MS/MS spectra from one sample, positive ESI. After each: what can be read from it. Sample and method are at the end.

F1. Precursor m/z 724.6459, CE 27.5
MZ=507.4412|INT=100 <C32H59O4+>
MZ=439.3804|INT=83 <C27H51O4+>
MZ=91.9539|INT=68
MZ=183.1750|INT=45 <C12H23O+>
MZ=95.0858|INT=43 <C7H11+>
MZ=91.9478|INT=37
MZ=81.0703|INT=33 <C6H9+>
MZ=57.0703|INT=29 <C4H9+>
MZ=83.0857|INT=27 <C6H11+>
MZ=521.4620|INT=25 <C33H61O4+>
MZ=162.9864|INT=24
MZ=109.1023|INT=23 <C8H13+>
MZ=85.1018|INT=23 <C6H13+>
MZ=72.0942|INT=19
MZ=90.9218|INT=19
MZ=113.8548|INT=19
-> Lipid: TG 41:1 (C44H82O6, [M+NH4]+). It comes off at 18.3 min.

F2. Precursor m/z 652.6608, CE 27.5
MZ=634.6519|INT=100 <C42H84NO2+ loss of H2O>
MZ=284.2953|INT=61 <C18H38NO+>
MZ=368.3896|INT=34 <C24H50NO+>
MZ=266.2850|INT=33 <C18H36N+>
MZ=60.0449|INT=22 <C2H6NO+>
MZ=91.9515|INT=12
MZ=302.3071|INT=11 <C18H40NO2+>
MZ=95.0860|INT=8 <C7H11+>
MZ=616.6427|INT=7 <C42H82NO+ loss of 2 H2O>
MZ=81.0702|INT=7 <C6H9+>
MZ=97.1018|INT=5 <C7H13+>
MZ=69.0703|INT=4 <C5H9+>
MZ=67.0547|INT=4 <C5H7+>
-> Likely formula C42H85NO3 ([M+H]+, ion C42H86NO3+). Class: Sphingolipids. Estimated probability 0.97. It comes off at 18.4 min.

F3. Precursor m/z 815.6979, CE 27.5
MZ=184.0740|INT=100 <C5H15NO4P+>
MZ=91.9548|INT=11
MZ=91.9490|INT=11
MZ=81.0704|INT=8 <C6H9+>
MZ=95.0862|INT=8 <C7H11+>
MZ=317.1667|INT=6
MZ=457.4748|INT=6
MZ=730.2283|INT=6
MZ=644.4897|INT=6
MZ=224.2587|INT=5
-> SM 42:1;O2, C47H95N2O6P, [M+H]+; sphingomyelin by its class-specific fragments. It comes off at 18.4 min.

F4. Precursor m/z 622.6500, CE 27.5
MZ=268.3002|INT=100 <C18H38N+>
MZ=354.3741|INT=29 <C23H48NO+>
MZ=91.9510|INT=27
MZ=604.6384|INT=18 <C41H82NO+ loss of H2O>
MZ=286.3105|INT=11 <C18H40NO+>
MZ=79.9113|INT=8
MZ=376.8240|INT=8
MZ=219.9939|INT=8
MZ=171.9023|INT=8
MZ=69.0702|INT=7 <C5H9+>
-> Likely formula C41H83NO2 ([M+H]+, ion C41H84NO2+). Estimated probability 0.88. It comes off at 18.4 min.
Possible structures for C41H83NO2 [M+H]+ (probability): CCCCCCCCCCCCCCCCCCCCCCC(=O)NC(C)C(O)CCCCCCCCCCCCCCC (in silico): 0.14; not listed: 0.86

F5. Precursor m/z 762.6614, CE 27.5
MZ=439.3785|INT=100 <C27H51O4+>
MZ=91.9538|INT=90
MZ=95.0858|INT=80 <C7H11+>
MZ=257.2120|INT=66 <C15H29O3+>
MZ=57.0705|INT=53 <C4H9+>
MZ=71.0860|INT=52 <C5H11+>
MZ=184.0741|INT=50
MZ=109.1015|INT=50 <C8H13+>
MZ=183.1743|INT=48 <C12H23O+>
MZ=91.9476|INT=48
MZ=81.0701|INT=45 <C6H9+>
MZ=83.0859|INT=42 <C6H11+>
MZ=545.4587|INT=32 <C35H61O4+>
MZ=271.2418|INT=29 <C20H31+>
MZ=185.1846|INT=28
MZ=205.1953|INT=27 <C15H25+>
MZ=67.0544|INT=25 <C5H7+>
MZ=121.1032|INT=24
-> [M+NH4]+ of TG 44:3, C47H84O6 (rule-based lipid annotation). It comes off at 18.4 min.

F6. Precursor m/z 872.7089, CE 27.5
MZ=184.0739|INT=100 <C5H15NO4P+>
MZ=91.9491|INT=9
MZ=86.0968|INT=6 <C5H12N+>
MZ=209.8446|INT=4
MZ=183.0184|INT=4
MZ=135.1691|INT=4
MZ=471.4400|INT=4 <C29H59O4+>
MZ=545.5889|INT=4
MZ=90.9777|INT=4
-> Lipid: PC 42:1 (C50H98NO8P, [M+H]+). It comes off at 18.5 min.

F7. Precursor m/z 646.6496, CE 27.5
MZ=264.2695|INT=100 <C18H34N+>
MZ=282.2795|INT=14 <C18H36NO+>
MZ=252.2682|INT=11 <C17H34N+>
MZ=91.9492|INT=4
-> Level 3: Cer 18:1;O2/25:0 | C43H85NO3 | [M+H-H2O]+. Double-bond positions are not determined. It comes off at 18.6 min.

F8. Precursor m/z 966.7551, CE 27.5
MZ=81.0701|INT=100 <C6H9+>
MZ=95.0858|INT=97 <C7H11+>
MZ=67.0546|INT=79 <C5H7+>
MZ=91.0546|INT=79 <C7H7+>
MZ=93.0702|INT=74 <C7H9+>
MZ=131.0859|INT=63 <C10H11+>
MZ=79.0546|INT=60 <C6H7+>
MZ=119.0861|INT=59 <C9H11+>
MZ=105.0703|INT=53 <C8H9+>
MZ=121.1015|INT=48 <C9H13+>
MZ=337.2748|INT=48 <C21H37O3+>
MZ=133.1015|INT=45 <C10H13+>
MZ=145.1015|INT=45 <C11H13+>
MZ=109.1015|INT=42 <C8H13+>
MZ=117.0702|INT=41 <C9H9+>
MZ=107.0859|INT=41 <C8H11+>
MZ=201.1642|INT=39 <C15H21+>
MZ=647.5061|INT=38 <C43H67O4+>
-> Likely formula C63H96O6 ([M+NH4]+, ion C63H100NO6+). Class: Glycerolipids. Estimated probability 0.99. It comes off at 18.6 min.

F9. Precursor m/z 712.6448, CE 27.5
MZ=467.4109|INT=100 <C29H55O4+>
MZ=495.4420|INT=48 <C31H59O4+>
MZ=95.0858|INT=31 <C7H11+>
MZ=57.0704|INT=24 <C4H9+>
MZ=71.0859|INT=23 <C5H11+>
MZ=211.2061|INT=22 <C14H27O+>
MZ=109.1016|INT=21 <C8H13+>
MZ=85.1015|INT=18 <C6H13+>
MZ=183.1753|INT=16 <C12H23O+>
MZ=81.0703|INT=16 <C6H9+>
MZ=91.9519|INT=14
MZ=97.1019|INT=9 <C7H13+>
MZ=83.0862|INT=8 <C6H11+>
MZ=123.1180|INT=7 <C9H15+>
MZ=69.0705|INT=7 <C5H9+>
MZ=111.1180|INT=7 <C8H15+>
MZ=439.3797|INT=6 <C27H51O4+>
MZ=67.0547|INT=4 <C5H7+>
-> Lipid: TG 40:0 (C43H82O6, [M+NH4]+). It comes off at 18.6 min.

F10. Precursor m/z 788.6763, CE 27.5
MZ=184.0739|INT=100
MZ=467.4108|INT=77 <C29H55O4+>
MZ=95.0859|INT=42 <C7H11+>
MZ=57.0704|INT=38 <C4H9+>
MZ=203.1798|INT=31 <C15H23+>
MZ=85.1015|INT=27 <C6H13+>
MZ=81.0702|INT=25 <C6H9+>
MZ=109.1017|INT=25 <C8H13+>
MZ=183.1748|INT=23 <C12H23O+>
MZ=119.0861|INT=22 <C9H11+>
MZ=71.0859|INT=20 <C5H11+>
MZ=91.9530|INT=20
MZ=285.2424|INT=19 <C17H33O3+>
MZ=269.2282|INT=19 <C20H29+>
MZ=257.2125|INT=18 <C15H29O3+>
MZ=91.0545|INT=17 <C7H7+>
MZ=105.0705|INT=14 <C8H9+>
MZ=67.0546|INT=13 <C5H7+>
-> triacylglycerol; TG 46:4; C49H86O6; [M+NH4]+. It comes off at 18.6 min.

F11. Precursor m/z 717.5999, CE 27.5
MZ=717.6028|INT=100 <C43H82NaO6+ (precursor)>
MZ=467.4109|INT=46
MZ=489.3929|INT=35 <C29H54NaO4+>
MZ=495.4424|INT=20
MZ=517.4250|INT=14 <C31H58NaO4+>
MZ=95.0859|INT=13 <C7H11+>
MZ=211.2063|INT=10 <C14H27O+>
MZ=109.1016|INT=10 <C8H13+>
MZ=57.0704|INT=9 <C4H9+>
MZ=71.0858|INT=9 <C5H11+>
MZ=183.1749|INT=9 <C12H23O+>
MZ=85.1013|INT=7 <C6H13+>
MZ=81.0702|INT=5 <C6H9+>
MZ=123.1175|INT=4 <C9H15+>
MZ=97.1016|INT=4 <C7H13+>
MZ=83.0857|INT=3 <C6H11+>
MZ=111.1175|INT=3 <C8H15+>
MZ=69.0703|INT=2 <C5H9+>
-> Likely formula C43H82O6 ([M+Na]+, ion C43H82NaO6+). Class: Glycerolipids. Estimated probability 0.96. It comes off at 18.6 min.

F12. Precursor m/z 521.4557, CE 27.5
MZ=95.0859|INT=100 <C7H11+>
MZ=521.4566|INT=80 <C33H61O4+ (precursor)>
MZ=109.1016|INT=77 <C8H13+>
MZ=57.0703|INT=66 <C4H9+>
MZ=83.0858|INT=61 <C6H11+>
MZ=81.0702|INT=57 <C6H9+>
MZ=183.1749|INT=47 <C12H23O+>
MZ=85.1015|INT=45 <C6H13+>
MZ=97.1015|INT=44 <C7H13+>
MZ=71.0858|INT=43 <C5H11+>
MZ=69.0702|INT=41 <C5H9+>
MZ=121.1017|INT=30 <C9H13+>
MZ=67.0546|INT=30 <C5H7+>
MZ=135.1173|INT=26 <C10H15+>
MZ=123.1174|INT=22 <C9H15+>
MZ=265.2543|INT=19 <C18H33O+>
MZ=111.1175|INT=16 <C8H15+>
MZ=55.0549|INT=12 <C4H7+>
-> Likely formula C33H62O5 ([M+H-H2O]+, ion C33H61O4+). Class: Glycerolipids. Estimated probability 0.91. It comes off at 18.6 min.

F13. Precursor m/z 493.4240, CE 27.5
MZ=95.0860|INT=100 <C7H11+>
MZ=71.0858|INT=82 <C5H11+>
MZ=57.0704|INT=81 <C4H9+>
MZ=493.4265|INT=76 <C31H57O4+ (precursor)>
MZ=109.1017|INT=72 <C8H13+>
MZ=83.0858|INT=63 <C6H11+>
MZ=81.0702|INT=57 <C6H9+>
MZ=91.9516|INT=56
MZ=183.1745|INT=42 <C12H23O+>
MZ=121.1017|INT=41 <C9H13+>
MZ=97.1015|INT=38 <C7H13+>
MZ=135.1173|INT=36 <C10H15+>
MZ=69.0702|INT=36 <C5H9+>
MZ=67.0546|INT=28 <C5H7+>
MZ=85.1016|INT=26 <C6H13+>
MZ=107.0862|INT=19 <C8H11+>
MZ=123.1178|INT=16 <C9H15+>
MZ=149.1332|INT=16 <C11H17+>
-> Best ion formula, uncertain: C31H57O4+. It comes off at 18.6 min.

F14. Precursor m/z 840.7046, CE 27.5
MZ=519.4418|INT=100 <C33H59O4+>
MZ=95.0858|INT=76 <C7H11+>
MZ=81.0702|INT=57 <C6H9+>
MZ=109.1017|INT=40 <C8H13+>
MZ=257.2112|INT=36 <C15H29O3+>
MZ=67.0546|INT=35 <C5H7+>
MZ=203.1801|INT=33 <C15H23+>
MZ=121.1018|INT=31 <C9H13+>
MZ=119.0862|INT=30 <C9H11+>
MZ=123.1172|INT=28 <C9H15+>
MZ=543.4457|INT=26 <C35H59O4+>
MZ=91.0545|INT=25 <C7H7+>
MZ=183.1742|INT=25 <C12H23O+>
MZ=133.1016|INT=24 <C10H13+>
MZ=337.2739|INT=24 <C21H37O3+>
MZ=83.0859|INT=23 <C6H11+>
MZ=135.1174|INT=23 <C10H15+>
MZ=105.0700|INT=22 <C8H9+>
-> triacylglycerol; TG 50:6; C53H90O6; [M+NH4]+. It comes off at 18.7 min.

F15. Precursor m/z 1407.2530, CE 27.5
MZ=495.4423|INT=100 <C31H59O4+>
MZ=439.3792|INT=50 <C27H51O4+>
MZ=467.4116|INT=45 <C29H55O4+>
MZ=183.1750|INT=16 <C12H23O+>
MZ=109.1019|INT=8 <C8H13+>
MZ=523.4747|INT=5
MZ=211.2056|INT=5 <C14H27O+>
MZ=439.3215|INT=4 <C29H43O3+>
-> Best ion formula, uncertain: C86H168NO12+. It comes off at 18.8 min.

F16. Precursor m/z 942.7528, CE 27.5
MZ=95.0858|INT=100 <C7H11+>
MZ=81.0702|INT=98 <C6H9+>
MZ=67.0546|INT=91 <C5H7+>
MZ=597.4895|INT=89 <C39H65O4+>
MZ=93.0703|INT=74 <C7H9+>
MZ=121.1018|INT=65 <C9H13+>
MZ=79.0544|INT=59 <C6H7+>
MZ=109.1018|INT=56 <C8H13+>
MZ=91.0545|INT=52 <C7H7+>
MZ=119.0859|INT=52 <C9H11+>
MZ=107.0861|INT=48 <C8H11+>
MZ=133.1018|INT=43 <C10H13+>
MZ=105.0704|INT=37 <C8H9+>
MZ=131.0861|INT=37 <C10H11+>
MZ=135.1175|INT=31 <C10H15+>
MZ=91.9529|INT=31
MZ=69.0703|INT=31 <C5H9+>
MZ=83.0859|INT=28 <C6H11+>
-> Likely formula C61H96O6 ([M+NH4]+, ion C61H100NO6+). Class: Glycerolipids. Estimated probability 0.98. It comes off at 18.8 min.

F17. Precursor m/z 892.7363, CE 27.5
MZ=597.4890|INT=100 <C39H65O4+>
MZ=81.0701|INT=77 <C6H9+>
MZ=95.0859|INT=64 <C7H11+>
MZ=93.0702|INT=53 <C7H9+>
MZ=595.4751|INT=52 <C39H63O4+>
MZ=121.1016|INT=48 <C9H13+>
MZ=67.0546|INT=47 <C5H7+>
MZ=109.1016|INT=44 <C8H13+>
MZ=107.0860|INT=41 <C8H11+>
MZ=135.1174|INT=39 <C10H15+>
MZ=79.0545|INT=31 <C6H7+>
MZ=261.2224|INT=31 <C18H29O+>
MZ=161.1330|INT=26 <C12H17+>
MZ=133.1019|INT=25 <C10H13+>
MZ=149.1328|INT=22 <C11H17+>
MZ=119.0860|INT=20 <C9H11+>
MZ=123.1175|INT=20 <C9H15+>
MZ=163.1486|INT=20 <C12H19+>
-> triacylglycerol; TG 54:8; C57H94O6; [M+NH4]+. It comes off at 18.9 min.

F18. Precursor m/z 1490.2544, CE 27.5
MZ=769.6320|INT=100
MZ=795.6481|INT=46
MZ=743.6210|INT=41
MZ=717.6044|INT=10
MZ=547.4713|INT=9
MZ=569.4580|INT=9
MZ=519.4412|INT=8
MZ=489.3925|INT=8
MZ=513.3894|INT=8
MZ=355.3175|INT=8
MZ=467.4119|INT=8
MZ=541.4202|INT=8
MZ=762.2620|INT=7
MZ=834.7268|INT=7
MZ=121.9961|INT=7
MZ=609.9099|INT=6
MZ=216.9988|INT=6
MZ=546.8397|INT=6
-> Not annotated. It comes off at 18.9 min.

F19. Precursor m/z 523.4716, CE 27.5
MZ=95.0858|INT=100 <C7H11+>
MZ=71.0858|INT=91 <C5H11+>
MZ=57.0704|INT=91 <C4H9+>
MZ=85.1015|INT=78 <C6H13+>
MZ=109.1015|INT=78 <C8H13+>
MZ=523.4733|INT=76 <C33H63O4+ (precursor)>
MZ=91.9516|INT=43
MZ=83.0857|INT=40 <C6H11+>
MZ=81.0701|INT=38 <C6H9+>
MZ=97.1016|INT=28 <C7H13+>
MZ=183.1747|INT=27 <C12H23O+>
MZ=67.0546|INT=22 <C5H7+>
MZ=123.1175|INT=20 <C9H15+>
MZ=69.0702|INT=17 <C5H9+>
MZ=111.1171|INT=16 <C8H15+>
MZ=346.3587|INT=11
MZ=133.8417|INT=11
-> Likely formula C33H64O5 ([M+H-H2O]+, ion C33H63O4+). Class: Glycerolipids. Estimated probability 0.93. It comes off at 18.9 min.

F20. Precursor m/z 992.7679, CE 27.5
MZ=81.0702|INT=100 <C6H9+>
MZ=91.0546|INT=83 <C7H7+>
MZ=647.5054|INT=83 <C43H67O4+>
MZ=95.0858|INT=80 <C7H11+>
MZ=79.0544|INT=59 <C6H7+>
MZ=119.0861|INT=59 <C9H11+>
MZ=105.0702|INT=58 <C8H9+>
MZ=93.0703|INT=56 <C7H9+>
MZ=131.0859|INT=51 <C10H11+>
MZ=133.1018|INT=48 <C10H13+>
MZ=109.1017|INT=46 <C8H13+>
MZ=117.0702|INT=42 <C9H9+>
MZ=107.0859|INT=40 <C8H11+>
MZ=121.1014|INT=39 <C9H13+>
MZ=145.1015|INT=37 <C11H13+>
MZ=135.1169|INT=28 <C10H15+>
MZ=147.1173|INT=25 <C11H15+>
MZ=123.1170|INT=25 <C9H15+>
-> Likely formula C65H98O6 ([M+NH4]+, ion C65H102NO6+). Class: Glycerolipids. Estimated probability 1.00. It comes off at 18.9 min.

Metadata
Instrument: Thermo Q Exactive Orbitrap
Sample: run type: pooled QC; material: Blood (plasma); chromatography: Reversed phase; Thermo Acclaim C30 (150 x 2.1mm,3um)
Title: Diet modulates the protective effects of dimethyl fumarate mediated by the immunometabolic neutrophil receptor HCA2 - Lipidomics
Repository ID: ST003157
